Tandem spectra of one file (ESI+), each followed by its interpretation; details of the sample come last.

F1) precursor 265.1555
* 265.1547 [100] <precursor>
* 166.0863 [34] <C9H12NO2+ (loss of C5H9NO)>
* 120.0800 [31] <C8H10N+ (loss of C6H11NO3)>
* 116.0693 [19]
* 121.0816 [9]
* 263.1416 [7]
* 219.1478 [6] <C13H19N2O+ (loss of CH2O2)>
* 86.0955 [5] <C5H12N+ (loss of C9H9NO3)>
* 167.0896 [4]
* 117.0735 [3]
* 84.0797 [3] <C5H10N+ (loss of C9H11NO3)>
* 129.1025 [2] <C6H13N2O+ (loss of C8H8O2)>
* 105.0449 [2] <C6H5N2+ (loss of C8H16O3)>
* 132.1034 [2]
Identity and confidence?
Likely formula C14H20N2O3 ([M+H]+, ion C14H21N2O3+). Confidence 0.96. RT = 2.2 min.
Structure candidates for C14H20N2O3 [M+H]+, most likely first: Valylphenylalanine, CC(C)C(N)C(=O)NC(Cc1ccccc1)C(=O)O (30%); none of these (70%)

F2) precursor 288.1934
* 129.1024 [100] <C6H13N2O+ (loss of C7H13NO3)>
* 157.0974 [75] <C7H13N2O2+ (loss of C6H13NO2)>
* 288.1945 [28] <precursor>
* 86.0954 [26] <C5H12N+>
* 171.1134 [24] <C8H15N2O2+ (loss of C5H11NO2)>
* 132.1014 [23] <C6H14NO2+ (loss of C7H12N2O2)>
* 143.1186 [17] <C7H15N2O+ (loss of C6H11NO3)>
* 116.0711 [10] <C5H10NO2+ (loss of C8H16N2O2)>
* 229.1006 [9]
* 157.1313 [9]
* 286.1414 [8]
* 158.1034 [8]
* 84.0794 [5]
* 186.0905 [5]
Best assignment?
Likely formula C13H25N3O4 ([M+H]+, ion C13H26N3O4+). Confidence 0.96. RT = 2.2 min.
Structure candidates for C13H25N3O4 [M+H]+, most likely first: Gly-Val-Leu, CC(C)CC(NC(=O)C(NC(=O)CN)C(C)C)C(=O)O (16%); Gly-Leu-Val, CC(C)CC(NC(=O)CN)C(=O)NC(C(=O)O)C(C)C (11%); Gly-Val-Ile, CCC(C)C(NC(=O)C(NC(=O)CN)C(C)C)C(=O)O (9%); Gly-Ile-Val, CCC(C)C(NC(=O)CN)C(=O)NC(C(=O)O)C(C)C (7%); none of these (57%)

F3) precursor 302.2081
* 171.1125 [100] <C8H15N2O2+ (loss of C6H13NO2)>
* 143.1179 [97] <C7H15N2O+ (loss of C7H13NO3)>
* 185.1288 [66] <C9H17N2O2+ (loss of C5H11NO2)>
* 86.0941 [59]
* 157.1331 [57] <C8H17N2O+ (loss of C6H11NO3)>
* 302.2067 [34] <precursor>
* 231.1709 [20] <C11H23N2O3+ (loss of C3H5NO)>
* 172.1174 [20]
* 173.1277 [16] <C8H17N2O2+ (loss of C6H11NO2)>
* 201.1238 [16] <C9H17N2O3+ (loss of C5H11NO)>
* 120.0796 [15]
* 116.0705 [14] <C5H10NO2+ (loss of C9H18N2O2)>
* 132.1002 [13]
* 186.1296 [12]
Best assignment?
Likely formula C14H27N3O4 ([M+H]+, ion C14H28N3O4+). Confidence 0.95. RT = 2.3 min.
Structure candidates for C14H27N3O4 [M+H]+, most likely first: Ala-Leu-Val, CC(C)CC(NC(=O)C(C)N)C(=O)NC(C(=O)O)C(C)C (17%); Ala-Ile-Val, CCC(C)C(NC(=O)C(C)N)C(=O)NC(C(=O)O)C(C)C (9%); Ala-Val-Leu, CC(C)CC(NC(=O)C(NC(=O)C(C)N)C(C)C)C(=O)O (3%); none of these (71%)

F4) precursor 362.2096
* 116.0696 [100] <C5H10NO2+>
* 120.0806 [75] <C8H10N+>
* 247.1447 [63] <C14H19N2O2+ (loss of C5H9NO2)>
* 360.2077 [47]
* 219.1500 [46] <C13H19N2O+ (loss of C6H9NO3)>
* 86.0955 [38] <C5H12N+>
* 362.2089 [37] <precursor>
* 231.1722 [24] <C14H21N3+•>
* 263.1396 [22] <C14H19N2O3+ (loss of C5H9NO)>
* 213.1257 [18] <C13H15N3+•>
* 213.1583 [14] <C11H21N2O2+ (loss of C8H7NO2)>
* 243.1371 [13] <C16H19O2+ (loss of C3H9N3O2)>
* 248.1519 [13] <C14H20N2O2+•>
* 185.1650 [12] <C10H21N2O+ (loss of C9H7NO3)>
What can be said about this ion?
Likely formula C19H27N3O4 ([M+H]+, ion C19H28N3O4+). Likely class: Carboxylic acids and derivatives. Confidence 0.93. RT = 2.4 min.
Structure candidates for C19H27N3O4 [M+H]+, most likely first: Phe-Val-Pro, CC(C)C(NC(=O)C(N)Cc1ccccc1)C(=O)N1CCCC1C(=O)O (11%); Val-Phe-Pro, CC(C)C(N)C(=O)NC(Cc1ccccc1)C(=O)N1CCCC1C(=O)O (5%); none of these (84%)

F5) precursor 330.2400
* 199.1443 [100] <C10H19N2O2+ (loss of C6H13NO2)>
* 171.1501 [68]
* 330.2388 [26] <precursor>
* 231.1699 [19] <C11H23N2O3+ (loss of C5H9NO)>
* 86.0947 [18]
* 200.1461 [13]
* 328.1523 [13]
* 173.1282 [12] <C8H17N2O2+ (loss of C8H15NO2)>
* 132.1019 [11] <C6H14NO2+ (loss of C10H18N2O2)>
* 213.1591 [10] <C11H21N2O2+ (loss of C5H11NO2)>
* 201.1225 [9] <C9H17N2O3+ (loss of C7H15NO)>
* 185.1644 [8] <C10H21N2O+ (loss of C6H11NO3)>
* 172.1532 [6]
* 156.0801 [6] <C11H10N+ (loss of C5H22N2O4)>
Annotation?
Likely formula C16H31N3O4 ([M+H]+, ion C16H32N3O4+). Confidence 0.97. RT = 2.5 min.
Structure candidates for C16H31N3O4 [M+H]+, most likely first: Val-Val-Ile, CCC(C)C(NC(=O)C(NC(=O)C(N)C(C)C)C(C)C)C(=O)O (16%); Val-Val-Leu, CC(C)CC(NC(=O)C(NC(=O)C(N)C(C)C)C(C)C)C(=O)O (12%); none of these (72%)

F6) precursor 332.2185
* 173.1281 [100] <C8H17N2O2+ (loss of C7H13NO3)>
* 201.1240 [83] <C9H17N2O3+ (loss of C6H13NO2)>
* 86.0956 [24] <C5H12N+>
* 297.1126 [18]
* 120.0786 [15]
* 332.2177 [14] <precursor>
* 174.1339 [13]
* 202.1261 [10]
* 84.0789 [8]
* 330.1707 [7]
* 330.2352 [7]
* 179.0686 [6]
* 145.0651 [6] <C10H9O+ (loss of C5H21N3O4)>
* 132.1011 [5] <C6H14NO2+>
Which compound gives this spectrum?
Likely formula C15H29N3O5 ([M+H]+, ion C15H30N3O5+). Confidence 0.96. RT = 2.5 min.
Structure candidates for C15H29N3O5 [M+H]+, most likely first: Ser-Leu-Leu, CC(C)CC(NC(=O)C(CC(C)C)NC(=O)C(N)CO)C(=O)O (23%); Ser-Leu-Ile, CCC(C)C(NC(=O)C(CC(C)C)NC(=O)C(N)CO)C(=O)O (9%); Ser-Ile-Leu, CCC(C)C(NC(=O)C(N)CO)C(=O)NC(CC(C)C)C(=O)O (7%); Ser-Ile-Ile, CCC(C)C(NC(=O)C(NC(=O)C(N)CO)C(C)CC)C(=O)O (5%); none of these (56%)

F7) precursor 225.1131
* 179.1066 [100] <C11H15O2+ (loss of CH2O2)>
* 119.0848 [66] <C9H11+ (loss of C3H6O4)>
* 161.0984 [52]
* 209.1203 [36]
* 137.0969 [35] <C9H13O+ (loss of C3H4O3)>
* 189.0904 [35] <C12H13O2+ (loss of 2 H2O)>
* 165.0912 [28] <C10H13O2+ (loss of C2H4O2)>
* 167.1046 [21]
* 207.1003 [15] <C12H15O3+ (loss of H2O)>
* 147.0752 [14]
* 191.1068 [13]
* 120.0866 [12]
* 149.0608 [11]
* 165.1381 [11]
What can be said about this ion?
Ion formula C12H17O4+; adduct and structure open. Confidence 0.99. RT = 2.7 min

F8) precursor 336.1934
* 143.1176 [100] <C7H15N2O+ (loss of C10H11NO3)>
* 166.0862 [80] <C9H12NO2+ (loss of C8H14N2O2)>
* 171.1130 [73] <C8H15N2O2+ (loss of C9H11NO2)>
* 120.0795 [44]
* 336.1925 [27] <precursor>
* 86.0950 [26]
* 172.1169 [12]
* 334.2079 [11]
* 167.0897 [10]
* 116.0694 [10]
* 144.1190 [9]
* 205.0993 [9]
* 84.0788 [7]
* 133.0630 [7]
What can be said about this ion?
Likely formula C17H25N3O4 ([M+H]+, ion C17H26N3O4+). Confidence 0.95. RT = 3.0 min.
Structure candidates for C17H25N3O4 [M+H]+, most likely first: Gly-Leu-Phe, CC(C)CC(NC(=O)CN)C(=O)NC(Cc1ccccc1)C(=O)O (20%); Leu-Gly-Phe, CC(C)CC(N)C(=O)NCC(=O)NC(Cc1ccccc1)C(=O)O (5%); Val-Ala-Phe, CC(NC(=O)C(N)C(C)C)C(=O)NC(Cc1ccccc1)C(=O)O (4%); none of these (71%)

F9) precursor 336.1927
* 171.1121 [100] <C8H15N2O2+ (loss of C9H11NO2)>
* 166.0854 [80] <C9H12NO2+ (loss of C8H14N2O2)>
* 143.1179 [71] <C7H15N2O+ (loss of C10H11NO3)>
* 120.0798 [68] <C8H10N+>
* 86.0957 [52] <C5H12N+>
* 167.0880 [16]
* 334.1924 [15]
* 330.1481 [14]
* 116.0665 [14]
* 129.1008 [12]
* 157.1344 [11]
* 231.1309 [11]
* 159.0921 [10] <C10H11N2+ (loss of C7H15NO4)>
* 121.0657 [10]
What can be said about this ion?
Likely formula C17H25N3O4 ([M+H]+, ion C17H26N3O4+). Confidence 0.95. RT = 3.0 min.
Structure candidates for C17H25N3O4 [M+H]+, most likely first: Gly-Leu-Phe, CC(C)CC(NC(=O)CN)C(=O)NC(Cc1ccccc1)C(=O)O (30%); Gly-Ile-Phe, CCC(C)C(NC(=O)CN)C(=O)NC(Cc1ccccc1)C(=O)O (7%); none of these (63%)

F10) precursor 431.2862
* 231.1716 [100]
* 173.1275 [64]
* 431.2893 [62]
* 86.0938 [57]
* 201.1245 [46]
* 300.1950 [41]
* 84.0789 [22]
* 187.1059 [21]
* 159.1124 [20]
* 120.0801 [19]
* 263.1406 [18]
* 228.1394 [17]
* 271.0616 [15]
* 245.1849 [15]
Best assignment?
Not annotated. RT = 3.0 min

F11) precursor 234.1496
* 216.1387 [100] <C14H18NO+ (loss of H2O)>
* 162.0551 [59] <C9H8NO2+ (loss of C5H12)>
* 201.1171 [49]
* 234.1507 [45] <precursor>
* 215.1306 [16] <C14H17NO+•>
* 217.1442 [14]
* 173.0826 [14] <C11H11NO+•>
* 190.0506 [12]
* 145.0921 [10]
* 172.0748 [10] <C11H10NO+ (loss of C3H10O)>
* 93.0701 [6] <C7H9+ (loss of C7H11NO2)>
* 202.1174 [6]
* 161.0947 [5]
* 188.1102 [5]
What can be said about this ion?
Ion formula C14H20NO2+; adduct and structure open. Confidence 0.99. RT = 3.2 min

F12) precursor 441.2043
* 177.0552 [100] <C10H9O3+ feruloyl acylium>
* 441.2043 [48] <precursor>
* 265.1543 [31] <C14H21N2O3+ (loss of C10H8O3)>
* 145.0284 [20] <C9H5O2+>
* 178.0595 [5]
* 117.0319 [5]
* 149.0579 [4]
* 266.1591 [4]
* 146.0290 [4]
* 248.1324 [3]
* 179.0633 [3]
* 292.1387 [2]
* 439.1845 [2]
* 371.7235 [2]
What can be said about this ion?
[M+H]+ of C24H28N2O6: Diferuloyl putrescine, COc1cc(C=CC(=O)NCCCCNC(=O)C=Cc2ccc(O)c(OC)c2)ccc1O. Likely class: Cinnamic acids and derivatives. Confidence 0.92. RT = 3.9 min.
Structure candidates for C24H28N2O6 [M+H]+, most likely first: Diferuloyl putrescine, COc1cc(C=CC(=O)NCCCCNC(=O)C=Cc2ccc(O)c(OC)c2)ccc1O (92%); none of these (8%)

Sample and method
Sample origin: Mus musculus
Instrument: maXis
Preparation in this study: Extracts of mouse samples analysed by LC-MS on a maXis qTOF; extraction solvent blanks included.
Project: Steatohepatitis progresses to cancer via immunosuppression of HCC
Keywords: HCC, NAFLD, NASH
